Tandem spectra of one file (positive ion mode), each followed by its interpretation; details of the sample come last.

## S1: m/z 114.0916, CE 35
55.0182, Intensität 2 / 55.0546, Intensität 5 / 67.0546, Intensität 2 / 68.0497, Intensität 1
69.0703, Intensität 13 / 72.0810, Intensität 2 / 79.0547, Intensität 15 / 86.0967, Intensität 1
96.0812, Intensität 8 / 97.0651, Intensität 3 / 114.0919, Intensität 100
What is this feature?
Composition C6H12NO+; not identified further. Confidence 1.00. It comes off at 22.3 min.
Peak formulas, by exact mass: 55.0182 = C3H3O+ (loss of C3H9N); 55.0546 = C4H7+ (loss of C2H5NO); 67.0546 = C5H7+ (loss of CH5NO); 68.0497 = C4H6N+ (loss of C2H6O); 69.0703 = C5H9+ (loss of CH3NO); 72.0810 = C4H10N+ (loss of C2H2O); 79.0547 = C6H7+ (loss of H2O + NH3); 86.0967 = C5H12N+ (loss of CO); 96.0812 = C6H10N+ (loss of H2O); 97.0651 = C6H9O+ (loss of NH3); 114.0919 = C6H12NO+ precursor

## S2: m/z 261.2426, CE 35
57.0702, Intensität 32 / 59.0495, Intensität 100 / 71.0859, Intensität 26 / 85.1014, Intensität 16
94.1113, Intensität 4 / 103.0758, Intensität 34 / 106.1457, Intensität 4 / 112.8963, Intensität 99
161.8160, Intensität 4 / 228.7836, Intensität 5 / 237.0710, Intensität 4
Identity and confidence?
Ion C15H33O3+, likely [M+H]+ of C15H32O3; structure open. Likely class: Organooxygen compounds. Confidence 0.96. It comes off at 22.3 min.
Chance of each structure for C15H32O3 [M+H]+: 1-[2-(2-methoxyethoxy)ethoxy]decane, CCCCCCCCCCOCCOCCOC 0.45; not listed 0.55
Peak formulas, by exact mass: 57.0702 = C4H9+; 59.0495 = C3H7O+; 71.0859 = C5H11+ (loss of C10H22O3); 85.1014 = C6H13+ (loss of C9H20O3); 103.0758 = C5H11O2+ (loss of C10H22O)

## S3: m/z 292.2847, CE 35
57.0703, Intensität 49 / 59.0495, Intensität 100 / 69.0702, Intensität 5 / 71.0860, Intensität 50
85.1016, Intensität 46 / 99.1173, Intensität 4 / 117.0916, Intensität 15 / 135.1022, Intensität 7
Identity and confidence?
Ion C16H38NO3+, likely [M+NH4]+ of C16H34O3; structure open. Confidence 0.95. It comes off at 22.3 min.
Peak formulas, by exact mass: 57.0703 = C4H9+; 59.0495 = C3H7O+; 69.0702 = C5H9+; 71.0860 = C5H11+; 85.1016 = C6H13+; 99.1173 = C7H15+ (loss of C9H23NO3); 117.0916 = C6H13O2+ (loss of C10H25NO); 135.1022 = C6H15O3+ (loss of C10H23N)

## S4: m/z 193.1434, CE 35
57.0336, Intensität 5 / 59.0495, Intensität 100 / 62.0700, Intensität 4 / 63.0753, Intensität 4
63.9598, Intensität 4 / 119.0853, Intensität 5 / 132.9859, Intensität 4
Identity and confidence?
Ion C9H21O4+, likely [M+H]+ of C9H20O4; structure open. Likely class: Organooxygen compounds. Confidence 0.96. It comes off at 22.3 min.
Chance of each structure for C9H20O4 [M+H]+: 2-[2-(2-hydroxypropoxy)propoxy]propan-1-ol, CC(O)COC(C)COC(C)CO 0.19; 1-[2-(2-hydroxypropoxy)propoxy]propan-2-ol, CC(O)COCC(C)OCC(C)O 0.10; 3-[3-(3-hydroxypropoxy)propoxy]propan-1-ol, OCCCOCCCOCCCO 0.07; not listed 0.64
Peak formulas, by exact mass: 57.0336 = C3H5O+ (loss of C6H16O3); 59.0495 = C3H7O+ (loss of C6H14O3)

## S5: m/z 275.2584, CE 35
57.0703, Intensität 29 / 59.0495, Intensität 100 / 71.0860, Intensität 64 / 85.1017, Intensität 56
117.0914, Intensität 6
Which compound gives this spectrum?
Ion C16H35O3+, likely [M+H]+ of C16H34O3; structure open. Confidence 0.99. It comes off at 22.4 min.
Chance of each structure for C16H34O3 [M+H]+: 1-(1-decoxypropan-2-yloxy)propan-2-ol, CCCCCCCCCCOCC(C)OCC(C)O 0.11; CC(C)CCCC(C)CCOCC(C)OCC(C)O (in silico) 0.08; not listed 0.81
Peak formulas, by exact mass: 57.0703 = C4H9+; 59.0495 = C3H7O+; 71.0860 = C5H11+; 85.1017 = C6H13+ (loss of C10H22O3); 117.0914 = C6H13O2+ (loss of C10H22O)

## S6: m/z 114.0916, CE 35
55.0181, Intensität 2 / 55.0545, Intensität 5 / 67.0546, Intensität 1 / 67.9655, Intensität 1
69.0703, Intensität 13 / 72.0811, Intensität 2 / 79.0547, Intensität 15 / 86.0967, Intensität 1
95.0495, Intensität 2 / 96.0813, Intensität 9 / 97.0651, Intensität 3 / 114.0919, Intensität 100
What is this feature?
Composition C6H12NO+; not identified further. Confidence 1.00. It comes off at 22.4 min.
Peak formulas, by exact mass: 55.0181 = C3H3O+ (loss of C3H9N); 55.0545 = C4H7+ (loss of C2H5NO); 67.0546 = C5H7+ (loss of CH5NO); 69.0703 = C5H9+ (loss of CH3NO); 72.0811 = C4H10N+ (loss of C2H2O); 79.0547 = C6H7+ (loss of H2O + NH3); 86.0967 = C5H12N+ (loss of CO); 96.0813 = C6H10N+ (loss of H2O); 97.0651 = C6H9O+ (loss of NH3); 114.0919 = C6H12NO+ precursor

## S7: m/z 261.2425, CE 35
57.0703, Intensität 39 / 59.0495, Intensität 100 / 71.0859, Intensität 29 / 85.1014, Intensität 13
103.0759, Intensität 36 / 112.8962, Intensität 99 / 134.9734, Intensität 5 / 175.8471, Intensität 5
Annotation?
Ion C15H33O3+, likely [M+H]+ of C15H32O3; structure open. Likely class: Organooxygen compounds. Confidence 0.96. It comes off at 22.4 min.
Chance of each structure for C15H32O3 [M+H]+: 1-[2-(2-methoxyethoxy)ethoxy]decane, CCCCCCCCCCOCCOCCOC 0.45; not listed 0.55
Peak formulas, by exact mass: 57.0703 = C4H9+; 59.0495 = C3H7O+; 71.0859 = C5H11+ (loss of C10H22O3); 85.1014 = C6H13+ (loss of C9H20O3); 103.0759 = C5H11O2+ (loss of C10H22O)

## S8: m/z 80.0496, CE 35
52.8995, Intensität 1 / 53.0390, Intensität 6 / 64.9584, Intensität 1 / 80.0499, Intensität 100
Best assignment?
Composition C5H6N+; not identified further. Confidence 1.00. It comes off at 22.4 min.
Peak formulas, by exact mass: 53.0390 = C4H5+ (loss of HCN); 80.0499 = C5H6N+ precursor

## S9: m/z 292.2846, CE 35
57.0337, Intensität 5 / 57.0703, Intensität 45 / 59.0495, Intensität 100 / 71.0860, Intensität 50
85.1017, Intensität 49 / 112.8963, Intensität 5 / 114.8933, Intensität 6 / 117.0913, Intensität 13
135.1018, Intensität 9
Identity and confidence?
Ion C16H38NO3+, likely [M+NH4]+ of C16H34O3; structure open. Confidence 0.95. It comes off at 22.4 min.
Peak formulas, by exact mass: 57.0337 = C3H5O+; 57.0703 = C4H9+; 59.0495 = C3H7O+; 71.0860 = C5H11+; 85.1017 = C6H13+; 117.0913 = C6H13O2+ (loss of C10H25NO); 135.1018 = C6H15O3+ (loss of C10H23N)

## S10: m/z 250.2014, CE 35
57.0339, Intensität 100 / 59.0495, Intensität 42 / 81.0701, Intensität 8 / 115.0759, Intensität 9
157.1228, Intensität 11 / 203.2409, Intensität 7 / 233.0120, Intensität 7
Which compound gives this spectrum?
Ion formula probably C12H28NO4+. Confidence 0.67. It comes off at 22.4 min.
Peak formulas, by exact mass: 57.0339 = C3H5O+ (loss of C9H23NO3); 59.0495 = C3H7O+ (loss of C9H21NO3); 81.0701 = C6H9+ (loss of C6H19NO4); 115.0759 = C6H11O2+ (loss of C6H17NO2); 157.1228 = C9H17O2+ (loss of C3H11NO2)

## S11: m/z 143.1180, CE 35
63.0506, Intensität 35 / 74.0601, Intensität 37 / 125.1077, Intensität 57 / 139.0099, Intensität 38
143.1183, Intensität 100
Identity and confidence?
Composition C7H15N2O+; not identified further. Confidence 0.98. It comes off at 22.5 min.
Chance of each structure for C7H14N2O [M+H]+: OCC1NCC2CNCC21 0.26; (3-ethyl-5-methyl-4H-1,2-oxazol-5-yl)methanamine, CCC1=NOC(C)(CN)C1 0.04; not listed 0.70
Peak formulas, by exact mass: 74.0601 = C3H8NO+ (loss of C4H7N); 125.1077 = C7H13N2+ (loss of H2O); 143.1183 = C7H15N2O+ precursor

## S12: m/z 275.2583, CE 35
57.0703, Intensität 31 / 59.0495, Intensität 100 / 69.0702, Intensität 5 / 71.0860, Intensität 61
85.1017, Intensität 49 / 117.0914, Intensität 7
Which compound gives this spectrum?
Ion C16H35O3+, likely [M+H]+ of C16H34O3; structure open. Confidence 0.99. It comes off at 22.5 min.
Chance of each structure for C16H34O3 [M+H]+: 1-(1-decoxypropan-2-yloxy)propan-2-ol, CCCCCCCCCCOCC(C)OCC(C)O 0.11; CC(C)CCCC(C)CCOCC(C)OCC(C)O (in silico) 0.08; not listed 0.81
Peak formulas, by exact mass: 57.0703 = C4H9+; 59.0495 = C3H7O+; 69.0702 = C5H9+; 71.0860 = C5H11+; 85.1017 = C6H13+ (loss of C10H22O3); 117.0914 = C6H13O2+ (loss of C10H22O)

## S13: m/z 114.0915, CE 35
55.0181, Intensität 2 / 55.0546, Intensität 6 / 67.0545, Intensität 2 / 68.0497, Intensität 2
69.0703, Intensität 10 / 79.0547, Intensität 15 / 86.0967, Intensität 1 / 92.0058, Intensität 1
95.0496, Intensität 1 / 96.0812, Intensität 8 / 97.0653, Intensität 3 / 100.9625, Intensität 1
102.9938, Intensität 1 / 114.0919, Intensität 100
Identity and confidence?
Composition C6H12NO+; not identified further. Confidence 1.00. It comes off at 22.5 min.
Peak formulas, by exact mass: 55.0181 = C3H3O+ (loss of C3H9N); 55.0546 = C4H7+ (loss of C2H5NO); 67.0545 = C5H7+ (loss of CH5NO); 68.0497 = C4H6N+ (loss of C2H6O); 69.0703 = C5H9+ (loss of CH3NO); 79.0547 = C6H7+ (loss of H2O + NH3); 86.0967 = C5H12N+ (loss of CO); 96.0812 = C6H10N+ (loss of H2O); 97.0653 = C6H9O+ (loss of NH3); 114.0919 = C6H12NO+ precursor

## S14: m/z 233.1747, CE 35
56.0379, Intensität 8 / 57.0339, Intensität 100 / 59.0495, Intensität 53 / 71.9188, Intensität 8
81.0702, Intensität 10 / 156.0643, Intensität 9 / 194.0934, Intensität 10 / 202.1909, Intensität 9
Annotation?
Composition C12H25O4+; not identified further. Confidence 0.98. It comes off at 22.5 min.
Chance of each structure: C=CCOCC(C)OCC(C)OCC(C)O as [M+H]+ 0.05; Tetrapropylene glycol, CC(O)COC(C)COC(C)COC(C)CO as [M+H-H2O]+ 0.05; not listed 0.90
Peak formulas, by exact mass: 57.0339 = C3H5O+ (loss of C9H20O3); 59.0495 = C3H7O+ (loss of C9H18O3); 81.0702 = C6H9+ (loss of C6H16O4)

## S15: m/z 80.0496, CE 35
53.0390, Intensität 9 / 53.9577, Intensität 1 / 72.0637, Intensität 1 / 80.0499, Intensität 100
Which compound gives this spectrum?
Composition C5H6N+; not identified further. Confidence 1.00. It comes off at 22.5 min.
Peak formulas, by exact mass: 53.0390 = C4H5+ (loss of HCN); 80.0499 = C5H6N+ precursor

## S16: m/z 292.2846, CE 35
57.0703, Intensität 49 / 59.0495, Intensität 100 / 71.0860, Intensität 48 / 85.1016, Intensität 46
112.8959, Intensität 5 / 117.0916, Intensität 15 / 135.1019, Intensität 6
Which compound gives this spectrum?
Ion C16H38NO3+, likely [M+NH4]+ of C16H34O3; structure open. Confidence 0.95. It comes off at 22.5 min.
Peak formulas, by exact mass: 57.0703 = C4H9+; 59.0495 = C3H7O+; 71.0860 = C5H11+; 85.1016 = C6H13+; 117.0916 = C6H13O2+ (loss of C10H25NO); 135.1019 = C6H15O3+ (loss of C10H23N)

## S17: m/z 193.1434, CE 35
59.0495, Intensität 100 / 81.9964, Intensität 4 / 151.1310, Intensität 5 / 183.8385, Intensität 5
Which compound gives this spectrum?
Composition C9H21O4+; not identified further. Confidence 0.94. It comes off at 22.5 min.
Peak formulas, by exact mass: 59.0495 = C3H7O+ (loss of C6H14O3)

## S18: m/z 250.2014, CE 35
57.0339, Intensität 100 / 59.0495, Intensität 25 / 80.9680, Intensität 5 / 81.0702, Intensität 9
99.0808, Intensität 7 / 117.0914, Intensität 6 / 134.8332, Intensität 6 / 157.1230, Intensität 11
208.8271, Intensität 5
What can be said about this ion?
Ion formula probably C12H28NO4+. Confidence 0.67. It comes off at 22.5 min.
Peak formulas, by exact mass: 57.0339 = C3H5O+ (loss of C9H23NO3); 59.0495 = C3H7O+ (loss of C9H21NO3); 81.0702 = C6H9+ (loss of C6H19NO4); 99.0808 = C6H11O+ (loss of C6H17NO3); 117.0914 = C6H13O2+ (loss of C6H15NO2); 157.1230 = C9H17O2+ (loss of C3H11NO2)

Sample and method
Organism or sample type: Vibrio cholerae
Instrument: Thermo Fusion Orbitrap
Strain: N16961 background
Method: hilic pos
Material: bacterial cells
This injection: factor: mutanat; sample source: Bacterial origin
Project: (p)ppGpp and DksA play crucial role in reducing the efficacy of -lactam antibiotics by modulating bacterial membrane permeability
